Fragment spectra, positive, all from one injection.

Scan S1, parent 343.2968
84.081; 100 [C5H10N+] / 129.103; 65 [C6H13N2O+] / 130.087; 37 [C6H12NO2+] / 83.086; 17 [C6H11+] / 111.088; 12 / 85.100; 10 [C6H13+] / 147.115; 8 [C11H15+ loss of C8H24N2O3] / 216.117; 8 / 123.118; 5 [C9H15+] / 55.050; 4
Interpretation: Composition C19H39N2O3+; not identified further. Retention 1495 s.

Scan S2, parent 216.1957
69.071; 100 [C5H9+ loss of C7H17NO2] / 121.102; 81 [C9H13+ loss of C3H13NO2] / 125.096; 38 / 55.057; 34 / 97.065; 34 [C6H9O+ loss of C6H17NO] / 107.081; 31 / 114.092; 25 [C6H12NO+ loss of C6H14O] / 198.180; 16 / 121.058; 9 / 134.095; 9 / 81.922; 6 / 134.127; 5 / 84.877; 4
Interpretation: Composition C12H26NO2+; not identified further. Retention 1103 s.

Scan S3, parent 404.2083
121.066; 100 [C8H9O+] / 105.071; 88 [C8H9+] / 344.221; 35 / 111.044; 29 [C6H7O2+] / 133.102; 27 [C10H13+] / 101.058; 21 [C5H9O2+] / 91.051; 15 / 69.929; 6 / 129.056; 5 [C6H9O3+] / 346.119; 4
Interpretation: Composition C22H30NO6+; not identified further. Retention 1437 s.

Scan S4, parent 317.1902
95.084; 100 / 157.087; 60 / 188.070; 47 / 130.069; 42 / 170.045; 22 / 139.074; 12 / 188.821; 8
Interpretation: No confident match or formula. Retention 1359 s.

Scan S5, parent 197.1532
137.131; 100 [C10H17+ loss of C2H4O2] / 161.130; 76 / 109.100; 64 [C8H13+ loss of C4H8O2] / 81.073; 45 / 83.083; 37 [C6H11+ loss of C6H10O2] / 93.071; 33 [C7H9+ loss of C5H12O2] / 97.065; 30 [C6H9O+ loss of C6H12O] / 83.049; 26 [C5H7O+ loss of C7H14O] / 123.075; 19 / 121.104; 18 / 179.135; 16 / 119.088; 15 / 115.072; 14 / 95.087; 13 [C7H11+ loss of C5H10O2] / 93.110; 8 / 133.101; 7 [C10H13+ loss of C2H8O2]
Interpretation: Composition C12H21O2+; not identified further. Retention 1059 s.

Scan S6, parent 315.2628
84.079; 100 [C5H10N+] / 60.081; 48 [C3H10N+] / 83.086; 24 [C6H11+] / 81.067; 21 / 95.083; 19 / 261.187; 11 / 198.098; 7 / 130.084; 6
Interpretation: C17H35N2O3+; most likely C17H34N2O3 as [M+H]+. No structure assigned. Retention 1285 s.

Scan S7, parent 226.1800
81.071; 100 [C6H9+ loss of C7H15NO2] / 97.101; 93 [C7H13+ loss of C6H11NO2] / 163.151; 83 / 121.101; 75 [C9H13+ loss of C4H11NO2] / 71.086; 73 [C5H11+ loss of C8H13NO2] / 83.087; 62 [C6H11+ loss of C7H13NO2] / 67.054; 55 [C5H7+ loss of C8H17NO2] / 107.084; 51 [C8H11+ loss of C5H13NO2] / 96.079; 49 [C6H10N+ loss of C7H14O2] / 150.128; 47 [C10H16N+ loss of C3H8O2] / 69.071; 41 [C5H9+ loss of C8H15NO2] / 57.072; 38 / 86.095; 34 [C5H12N+ loss of C8H12O2] / 55.048; 31 / 131.082; 31 / 181.151; 29 / 209.055; 27 / 100.115; 26 / 72.077; 25 / 128.109; 21 / 110.099; 18 / 180.173; 15 [C12H22N+ loss of CH2O2]
Interpretation: Composition C13H24NO2+; not identified further. Retention 1206 s.

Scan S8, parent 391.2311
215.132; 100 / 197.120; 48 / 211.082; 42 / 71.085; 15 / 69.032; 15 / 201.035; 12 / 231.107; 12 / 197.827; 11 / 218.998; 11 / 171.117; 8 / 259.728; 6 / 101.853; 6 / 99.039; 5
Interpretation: Unknown. Retention 1041 s.

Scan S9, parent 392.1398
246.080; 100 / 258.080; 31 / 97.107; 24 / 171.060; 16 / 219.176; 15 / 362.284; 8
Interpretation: Unknown. Retention 1497 s.

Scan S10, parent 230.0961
127.030; 100 [C5H7N2S+ loss of C4H9NO2] / 186.103; 19 [C8H16N3S+ loss of CO2] / 69.055; 14 / 60.086; 13 / 140.964; 7
Interpretation: Composition C9H16N3O2S+; not identified further. Retention 976 s.

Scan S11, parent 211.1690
55.055; 100 [C4H7+ loss of C9H16O2] / 95.084; 85 [C7H11+ loss of C6H12O2] / 97.101; 81 [C7H13+ loss of C6H10O2] / 81.069; 79 [C6H9+ loss of C7H14O2] / 175.143; 59 / 67.055; 54 [C5H7+ loss of C8H16O2] / 83.084; 30 [C6H11+ loss of C7H12O2] / 111.010; 26 / 95.048; 23 [C6H7O+ loss of C7H16O] / 151.147; 14 [C11H19+ loss of C2H4O2] / 109.094; 5
Interpretation: Composition C13H23O2+; not identified further. Retention 1333 s.

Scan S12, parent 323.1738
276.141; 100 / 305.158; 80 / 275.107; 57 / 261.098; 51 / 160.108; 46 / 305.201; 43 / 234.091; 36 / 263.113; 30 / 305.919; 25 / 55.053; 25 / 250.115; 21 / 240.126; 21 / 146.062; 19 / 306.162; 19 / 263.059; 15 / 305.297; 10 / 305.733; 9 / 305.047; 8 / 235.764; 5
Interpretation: Unassigned. Retention 1181 s.

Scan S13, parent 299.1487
69.032; 100 [C4H5O+] / 83.049; 97 [C5H7O+] / 135.078; 91 / 61.027; 43 [C2H5O2+] / 57.035; 41 / 67.054; 39 [C5H7+] / 129.050; 37 / 55.056; 28 / 95.084; 27 [C7H11+] / 107.086; 23 [C8H11+ loss of C7H12O6] / 58.033; 16 / 85.027; 14 [C4H5O2+] / 113.025; 12 / 111.040; 11 / 250.258; 5
Interpretation: C15H23O6+; most likely C15H22O6 as [M+H]+. No structure assigned. Retention 780 s.
Possible structures for C15H22O6 [M+H]+ (probability): Cc1ccc(C2OCC(O)C(C(O)C(O)CO)O2)cc1C: 14% | Cc1ccc(C2OC(CO)C(O)C(C(O)CO)O2)cc1C: 11% | Cc1ccc(C2OCC(O)C(C(O)C(O)CO)O2)c(C)c1: 5% | something else: 70%

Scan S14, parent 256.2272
123.117; 100 [C9H15+ loss of C6H15NO2] / 109.100; 98 [C8H13+ loss of C7H17NO2] / 81.072; 72 / 67.055; 66 [C5H7+ loss of C10H23NO2] / 121.104; 60 / 97.100; 40 [C7H13+ loss of C8H17NO2] / 133.104; 40 / 119.086; 30 [C9H11+ loss of C6H19NO2] / 83.086; 26 [C6H11+ loss of C9H19NO2] / 165.131; 20 / 55.053; 18 [C4H7+] / 108.084; 17 / 111.114; 11 / 140.119; 10 / 238.216; 9 [C15H28NO+ loss of H2O] / 203.173; 7 / 105.067; 5 / 55.071; 4
Interpretation: Composition C15H30NO2+; not identified further. Retention 1539 s.

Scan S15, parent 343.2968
240.231; 100 [C15H30NO+ loss of C4H9NO2] / 57.070; 16 [C4H9+] / 95.081; 12 / 183.173; 10 [C12H23O+ loss of C7H16N2O2] / 85.102; 6 [C6H13+] / 67.057; 5 / 109.094; 4
Interpretation: C19H38N2O3, seen as [M+H]+. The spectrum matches Lauramidopropyl betaine, C(CNC(=O)CCCCCCCCCCC)C[N+](C)(C)CC(=O)[O-] (MSI level 2). Chain isomers are possible. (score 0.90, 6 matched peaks). Retention 1435 s.

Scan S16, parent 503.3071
89.059; 100 [C4H9O2+ (*CCOCCO)] / 87.043; 40 [C4H7O2+] / 340.140; 33 / 133.087; 6 [C6H13O3+ (*CCOCCOCCO)] / 73.060; 6
Interpretation: C22H46O12, seen as [M+H]+; assigned to undecaethylene glycol, OCCOCCOCCOCCOCCOCCOCCOCCOCCOCCOCCO. Retention 720 s.
Possible structures for C22H46O12 [M+H]+ (probability): undecaethylene glycol, OCCOCCOCCOCCOCCOCCOCCOCCOCCOCCOCCO: 90% | something else: 10%

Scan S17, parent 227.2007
69.070; 100 [C5H9+ loss of C9H18O2] / 57.070; 91 [C4H9+ loss of C10H18O2] / 81.071; 71 [C6H9+ loss of C8H18O2] / 209.187; 52 [C14H25O+ loss of H2O] / 71.085; 44 [C5H11+ loss of C9H16O2] / 83.049; 38 [C5H7O+ loss of C9H20O] / 79.051; 38 / 153.126; 37 [C10H17O+ loss of C4H10O] / 83.085; 37 [C6H11+ loss of C8H16O2] / 97.064; 34 [C6H9O+ loss of C8H18O] / 121.100; 28 [C9H13+ loss of C5H14O2] / 99.075; 25 / 169.093; 23 / 57.034; 22 [C3H5O+ loss of C11H22O] / 186.222; 20 / 111.045; 18 / 125.094; 17 [C8H13O+ loss of C6H14O] / 105.930; 15 / 111.016; 12 / 123.111; 11 / 177.126; 10 / 133.094; 4
Interpretation: Composition C14H27O2+; not identified further. Retention 1515 s.

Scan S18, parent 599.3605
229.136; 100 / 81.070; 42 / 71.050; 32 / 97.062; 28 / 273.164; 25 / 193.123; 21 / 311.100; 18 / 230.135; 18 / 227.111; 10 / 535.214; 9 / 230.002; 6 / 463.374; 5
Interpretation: Not annotated. Retention 1229 s.

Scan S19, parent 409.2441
215.126; 100 [C11H19O4+ loss of C8H18O5] / 171.103; 15 [C9H15O3+] / 55.055; 11 [C4H7+] / 125.092; 8 / 259.150; 4 / 135.074; 4
Interpretation: C19H37O9+; most likely C19H36O9 as [M+H]+. No structure assigned. Retention 1048 s.
Possible structures for C19H36O9 [M+H]+ (probability): O=C(O)CCCCCCCC(=O)OCCOCCOCCOCCOCCO (in silico): 20% | something else: 80%

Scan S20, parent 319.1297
255.115; 100 [C15H15N2O2+ loss of CH2O2 + H2O] / 256.095; 44 [C15H14NO3+ loss of CH5NO2] / 283.109; 24 [C16H15N2O3+ loss of 2 H2O] / 241.095; 24 [C14H13N2O2+ loss of C2H6O3] / 301.112; 23 / 164.869; 19 / 302.101; 16 [C16H16NO5+ loss of NH3] / 242.108; 16 / 240.079; 13 / 227.116; 13 [C14H15N2O+ loss of C2H4O4] / 172.111; 12 [C12H14N+ loss of C4H5NO5] / 181.130; 12 / 274.103; 12 / 136.070; 10 / 111.075; 8 / 284.086; 8 / 273.116; 7 / 112.043; 6 / 228.101; 5 [C14H14NO2+ loss of C2H5NO3] / 274.266; 5 / 146.054; 5
Interpretation: Composition C16H19N2O5+; not identified further. Retention 820 s.
Possible structures for C16H18N2O5 [M+H]+ (probability): C=CC1=C(C)C(=O)NC1(O)C=C1NC(=O)C(CCC(=O)O)=C1C: 8% | C=CC1=C(C)C(O)(C=C2NC(=O)C(CCC(=O)O)=C2C)NC1=O: 6% | something else: 86%

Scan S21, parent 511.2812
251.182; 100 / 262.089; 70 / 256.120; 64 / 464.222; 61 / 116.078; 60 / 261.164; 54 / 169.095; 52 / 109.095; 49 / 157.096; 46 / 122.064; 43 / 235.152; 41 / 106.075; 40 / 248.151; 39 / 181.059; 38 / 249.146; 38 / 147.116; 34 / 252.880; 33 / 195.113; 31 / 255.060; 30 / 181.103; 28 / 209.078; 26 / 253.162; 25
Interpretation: No confident match or formula. Retention 1395 s.

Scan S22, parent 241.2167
69.068; 100 [C5H9+ loss of C10H20O2] / 83.083; 65 / 57.071; 60 [C4H9+ loss of C11H20O2] / 135.114; 44 / 93.070; 41 [C7H9+ loss of C8H20O2] / 107.082; 30 / 123.111; 27 / 69.036; 22 / 55.018; 21 [C3H3O+ loss of C12H26O] / 205.193; 19 [C15H25+ loss of 2 H2O] / 71.085; 18 [C5H11+ loss of C10H18O2] / 111.074; 17 / 97.103; 16 [C7H13+ loss of C8H16O2] / 113.099; 14 / 55.054; 10 [C4H7+ loss of C11H22O2] / 91.058; 8 / 121.100; 8 [C9H13+ loss of C6H16O2] / 79.050; 7 / 149.133; 6 / 125.940; 6 / 71.050; 5 [C4H7O+ loss of C11H22O]
Interpretation: Composition C15H29O2+; not identified further. Retention 1535 s.
Possible structures (probability): 15-hydroxypentadecanoate, O=C(O)CCCCCCCCCCCCCCO as [M+H-H2O]+: 16% | Cyclopentadecanolide, O=C1CCCCCCCCCCCCCCO1 as [M+H]+: 6% | something else: 78%

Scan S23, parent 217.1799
69.070; 100 [C5H9+ loss of C7H16O3] / 111.117; 16 [C8H15+ loss of C4H10O3] / 55.054; 16 [C4H7+ loss of C8H18O3] / 57.070; 9 [C4H9+ loss of C8H16O3] / 71.049; 8 [C4H7O+ loss of C8H18O2] / 189.131; 4
Interpretation: C12H25O3+; most likely C12H24O3 as [M+H]+. No structure assigned. Retention 1511 s.
Possible structures for C12H24O3 [M+H]+ (probability): CC(C)C(=O)OCC(C)(C)C(O)C(C)C: 28% | (1-hydroxy-2,2,4-trimethylpentan-3-yl) 2-methylpropanoate, CC(C)C(=O)OC(C(C)C)C(C)(C)CO: 7% | 3-hydroxy-2,4,4-trimethylpentyl 2-methylpropanoate, CC(C)C(=O)OCC(C)C(O)C(C)(C)C: 3% | CC(C)C(=O)OC(C(C)CO)C(C)(C)C: 3% | something else: 59%

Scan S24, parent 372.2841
159.077; 100 [C6H11N2O3+] / 113.073; 62 [C5H9N2O+] / 70.064; 32 [C4H8N+] / 57.069; 18 [C4H9+] / 115.085; 15 [C5H11N2O+] / 128.067; 13 / 100.071; 12 / 83.080; 9 / 158.088; 7 / 136.120; 6 / 167.079; 6 / 356.074; 5 / 95.086; 5 [C7H11+] / 259.107; 5
Interpretation: Level 3: related to the [M+H]+ ion of Citrulline-C12:0, CCCCCCCCCCCC(=O)NC(CCCNC(N)=O)C(=O)O, with +CH2 (+14.0157 Da). Formula C19H37N3O4, [M+H]+. The link is tentative. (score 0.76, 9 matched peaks). Retention 1525 s.

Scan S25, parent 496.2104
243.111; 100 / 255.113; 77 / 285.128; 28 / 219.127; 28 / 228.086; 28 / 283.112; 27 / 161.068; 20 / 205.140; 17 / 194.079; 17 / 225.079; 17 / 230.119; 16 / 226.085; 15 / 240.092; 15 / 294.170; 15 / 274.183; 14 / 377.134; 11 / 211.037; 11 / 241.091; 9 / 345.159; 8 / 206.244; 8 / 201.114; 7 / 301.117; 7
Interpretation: No annotation. Retention 1068 s.

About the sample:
Organism: Streptomyces sp.
Acquired on: 6530A Q-TOF LC/MS
Strain: KL111A
Latitude and longitude as deposited: 18.06 N, 89.48 W
Data set: Mexican Actinobacterial Isolates
Keywords: Streptomyces, Nocardia, Natural products
